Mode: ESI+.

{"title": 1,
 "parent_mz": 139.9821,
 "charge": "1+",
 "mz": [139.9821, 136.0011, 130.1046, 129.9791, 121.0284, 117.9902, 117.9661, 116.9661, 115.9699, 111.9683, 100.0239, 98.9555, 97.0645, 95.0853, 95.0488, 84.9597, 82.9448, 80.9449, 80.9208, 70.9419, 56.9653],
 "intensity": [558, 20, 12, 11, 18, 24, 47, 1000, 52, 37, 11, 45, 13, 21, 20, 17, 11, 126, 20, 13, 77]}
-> Unknown. Retention 39 s.

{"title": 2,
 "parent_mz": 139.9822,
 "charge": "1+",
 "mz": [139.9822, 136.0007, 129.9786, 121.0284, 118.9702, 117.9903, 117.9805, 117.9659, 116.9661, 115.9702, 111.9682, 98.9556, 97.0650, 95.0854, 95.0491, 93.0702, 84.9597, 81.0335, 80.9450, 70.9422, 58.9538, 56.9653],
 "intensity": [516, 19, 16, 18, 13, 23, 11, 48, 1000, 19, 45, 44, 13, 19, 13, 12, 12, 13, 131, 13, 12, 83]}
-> Not annotated. Retention 60 s.

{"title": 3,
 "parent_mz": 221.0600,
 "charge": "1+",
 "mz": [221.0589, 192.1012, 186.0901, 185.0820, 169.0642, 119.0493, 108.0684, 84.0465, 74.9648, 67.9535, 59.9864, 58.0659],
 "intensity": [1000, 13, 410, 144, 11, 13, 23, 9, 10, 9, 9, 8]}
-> No annotation. Retention 67 s.

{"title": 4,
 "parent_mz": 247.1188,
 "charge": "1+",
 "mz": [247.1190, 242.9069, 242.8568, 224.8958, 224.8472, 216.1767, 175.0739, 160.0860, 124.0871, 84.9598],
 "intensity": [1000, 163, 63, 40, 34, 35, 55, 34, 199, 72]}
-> No confident match or formula. Retention 87 s.

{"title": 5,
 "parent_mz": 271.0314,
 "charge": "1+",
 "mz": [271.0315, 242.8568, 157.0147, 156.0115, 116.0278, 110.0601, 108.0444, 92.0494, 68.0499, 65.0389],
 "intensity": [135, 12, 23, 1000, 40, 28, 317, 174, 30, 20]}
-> sulfamethizole, C9H10N4O2S2, [M+H]+, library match (level 2). SMILES Cc1nnc(NS(=O)(=O)c2ccc(N)cc2)s1. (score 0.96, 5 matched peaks). Retention 125 s.
Peaks: 271.0315 C9H11N4O2S2+ (precursor); 156.0115 C6H6NO2S+; 116.0278 C3H6N3S+; 110.0601 C6H8NO+; 108.0444 C6H6NO+; 92.0494 C6H6N+

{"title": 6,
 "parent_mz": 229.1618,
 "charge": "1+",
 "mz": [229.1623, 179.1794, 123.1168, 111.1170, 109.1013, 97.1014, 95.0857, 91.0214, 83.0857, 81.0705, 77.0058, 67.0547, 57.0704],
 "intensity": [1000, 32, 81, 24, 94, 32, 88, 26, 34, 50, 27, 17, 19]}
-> Ion C13H25OS+, likely [M+H]+ of C13H24OS; structure open. Estimated probability 0.81. Retention 117 s.
Peaks: 229.1623 C13H25OS+ (precursor); 179.1794 C13H23+; 123.1168 C9H15+; 111.1170 C8H15+; 109.1013 C8H13+; 97.1014 C7H13+; 95.0857 C7H11+; 91.0214 C3H7OS+; 83.0857 C6H11+; 81.0705 C6H9+; 77.0058 C2H5OS+; 67.0547 C5H7+; 57.0704 C4H9+

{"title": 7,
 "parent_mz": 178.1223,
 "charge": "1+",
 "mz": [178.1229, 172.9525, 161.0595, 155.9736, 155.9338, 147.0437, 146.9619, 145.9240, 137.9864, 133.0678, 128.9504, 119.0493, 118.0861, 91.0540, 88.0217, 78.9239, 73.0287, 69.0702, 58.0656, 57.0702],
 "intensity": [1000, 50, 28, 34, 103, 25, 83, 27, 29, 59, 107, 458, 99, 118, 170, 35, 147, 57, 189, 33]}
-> The ion is C11H16NO+. Estimated probability 1.00. Retention 66 s.
Candidates for C11H16NO [M]+, with the chance of each: trimethyl(phenacyl)azanium, C[N+](C)(C)CC(=O)c1ccccc1, p=0.40; (2-formylphenyl)methyl-trimethylazanium, C[N+](C)(C)Cc1ccccc1C=O, p=0.14; (3-formylphenyl)methyl-trimethylazanium, C[N+](C)(C)Cc1cccc(C=O)c1, p=0.10; (4-formylphenyl)methyl-trimethylazanium, C[N+](C)(C)Cc1ccc(C=O)cc1, p=0.03; not listed, p=0.33
Peaks: 178.1229 C11H16NO+ (precursor); 119.0493 C8H7O+; 91.0540 C7H7+; 69.0702 C5H9+; 58.0656 C3H8N+; 57.0702 C4H9+

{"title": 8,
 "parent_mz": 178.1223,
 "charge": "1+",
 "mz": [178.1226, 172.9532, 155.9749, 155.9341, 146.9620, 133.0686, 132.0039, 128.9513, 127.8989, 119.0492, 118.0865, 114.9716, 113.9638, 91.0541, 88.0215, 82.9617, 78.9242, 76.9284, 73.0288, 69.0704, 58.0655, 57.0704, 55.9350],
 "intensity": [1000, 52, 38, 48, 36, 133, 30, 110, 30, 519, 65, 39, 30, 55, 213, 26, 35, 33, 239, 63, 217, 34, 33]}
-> The ion is C11H16NO+. Estimated probability 1.00. Retention 46 s.
Candidates for C11H16NO [M]+, with the chance of each: trimethyl(phenacyl)azanium, C[N+](C)(C)CC(=O)c1ccccc1, p=0.40; (2-formylphenyl)methyl-trimethylazanium, C[N+](C)(C)Cc1ccccc1C=O, p=0.14; (3-formylphenyl)methyl-trimethylazanium, C[N+](C)(C)Cc1cccc(C=O)c1, p=0.10; (4-formylphenyl)methyl-trimethylazanium, C[N+](C)(C)Cc1ccc(C=O)cc1, p=0.03; not listed, p=0.33
Peaks: 178.1226 C11H16NO+ (precursor); 119.0492 C8H7O+; 91.0541 C7H7+; 69.0704 C5H9+; 58.0655 C3H8N+; 57.0704 C4H9+

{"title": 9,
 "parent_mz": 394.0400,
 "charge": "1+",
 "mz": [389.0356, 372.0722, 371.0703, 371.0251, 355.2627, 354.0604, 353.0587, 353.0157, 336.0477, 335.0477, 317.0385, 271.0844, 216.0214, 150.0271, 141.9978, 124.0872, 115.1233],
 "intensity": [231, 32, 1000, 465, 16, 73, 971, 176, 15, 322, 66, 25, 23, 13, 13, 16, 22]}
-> Not annotated. Retention 113 s.

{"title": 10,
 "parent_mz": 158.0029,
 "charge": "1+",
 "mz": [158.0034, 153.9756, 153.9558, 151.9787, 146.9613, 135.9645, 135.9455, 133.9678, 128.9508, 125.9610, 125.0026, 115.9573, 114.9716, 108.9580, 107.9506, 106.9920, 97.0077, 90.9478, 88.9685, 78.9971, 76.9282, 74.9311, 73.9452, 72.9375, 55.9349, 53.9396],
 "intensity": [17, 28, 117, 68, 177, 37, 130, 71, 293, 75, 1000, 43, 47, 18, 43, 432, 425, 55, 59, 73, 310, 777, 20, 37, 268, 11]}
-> Unknown. Retention 106 s.

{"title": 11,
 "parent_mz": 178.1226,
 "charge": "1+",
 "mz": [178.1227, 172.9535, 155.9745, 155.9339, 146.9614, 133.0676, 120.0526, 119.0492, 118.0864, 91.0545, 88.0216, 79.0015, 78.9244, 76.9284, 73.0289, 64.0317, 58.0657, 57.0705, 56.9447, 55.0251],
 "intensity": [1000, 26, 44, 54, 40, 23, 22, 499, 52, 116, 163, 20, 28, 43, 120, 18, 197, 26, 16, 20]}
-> The ion is C11H16NO+. Estimated probability 1.00. Retention 108 s.
Candidates for C11H16NO [M]+, with the chance of each: trimethyl(phenacyl)azanium, C[N+](C)(C)CC(=O)c1ccccc1, p=0.40; (2-formylphenyl)methyl-trimethylazanium, C[N+](C)(C)Cc1ccccc1C=O, p=0.14; (3-formylphenyl)methyl-trimethylazanium, C[N+](C)(C)Cc1cccc(C=O)c1, p=0.10; (4-formylphenyl)methyl-trimethylazanium, C[N+](C)(C)Cc1ccc(C=O)cc1, p=0.03; not listed, p=0.33
Peaks: 178.1227 C11H16NO+ (precursor); 119.0492 C8H7O+; 91.0545 C7H7+; 58.0657 C3H8N+; 57.0705 C4H9+

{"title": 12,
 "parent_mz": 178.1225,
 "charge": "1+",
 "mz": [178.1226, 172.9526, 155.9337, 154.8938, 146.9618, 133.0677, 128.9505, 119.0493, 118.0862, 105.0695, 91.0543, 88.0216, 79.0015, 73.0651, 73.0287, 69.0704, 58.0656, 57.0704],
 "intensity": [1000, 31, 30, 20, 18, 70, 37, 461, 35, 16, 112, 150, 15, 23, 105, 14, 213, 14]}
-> The ion is C11H16NO+. Estimated probability 1.00. Retention 88 s.
Candidates for C11H16NO [M]+, with the chance of each: trimethyl(phenacyl)azanium, C[N+](C)(C)CC(=O)c1ccccc1, p=0.40; (2-formylphenyl)methyl-trimethylazanium, C[N+](C)(C)Cc1ccccc1C=O, p=0.14; (3-formylphenyl)methyl-trimethylazanium, C[N+](C)(C)Cc1cccc(C=O)c1, p=0.10; (4-formylphenyl)methyl-trimethylazanium, C[N+](C)(C)Cc1ccc(C=O)cc1, p=0.03; not listed, p=0.33
Peaks: 178.1226 C11H16NO+ (precursor); 119.0493 C8H7O+; 91.0543 C7H7+; 73.0651 C4H9O+; 58.0656 C3H8N+

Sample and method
Instrument: Q Exactive
Preparation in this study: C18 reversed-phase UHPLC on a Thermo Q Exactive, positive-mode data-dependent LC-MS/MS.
Run type: standard
Method: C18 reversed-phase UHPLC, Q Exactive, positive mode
Material: standard mix
Study: EMP 500 Metabolomics
Repository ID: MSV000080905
